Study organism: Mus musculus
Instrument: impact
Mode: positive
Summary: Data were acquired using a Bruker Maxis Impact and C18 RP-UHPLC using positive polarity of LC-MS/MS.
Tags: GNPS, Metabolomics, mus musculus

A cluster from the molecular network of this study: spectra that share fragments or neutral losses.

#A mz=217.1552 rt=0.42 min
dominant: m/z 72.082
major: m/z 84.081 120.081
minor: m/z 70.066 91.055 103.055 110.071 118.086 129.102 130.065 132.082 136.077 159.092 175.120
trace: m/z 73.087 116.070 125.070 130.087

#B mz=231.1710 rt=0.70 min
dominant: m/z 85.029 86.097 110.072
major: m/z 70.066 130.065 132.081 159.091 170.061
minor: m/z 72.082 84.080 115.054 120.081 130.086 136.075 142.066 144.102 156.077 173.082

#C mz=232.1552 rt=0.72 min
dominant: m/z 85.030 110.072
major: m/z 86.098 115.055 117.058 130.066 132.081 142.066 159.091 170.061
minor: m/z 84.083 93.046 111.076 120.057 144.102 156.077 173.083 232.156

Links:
C = B +O -HN (0.984)
B = A +CH2 (14.016)

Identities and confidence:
C: Fragments are those of a acylcarnitine. Mass fits CAR 4:0, C11H21NO4, as [M+H]+.
B: Likely formula C11H22N2O3 ([M+H]+, ion C11H23N2O3+). Class: Carboxylic acids and derivatives.
A: Likely formula C10H20N2O3 ([M+H]+, ion C10H21N2O3+). Class: Carboxylic acids and derivatives.
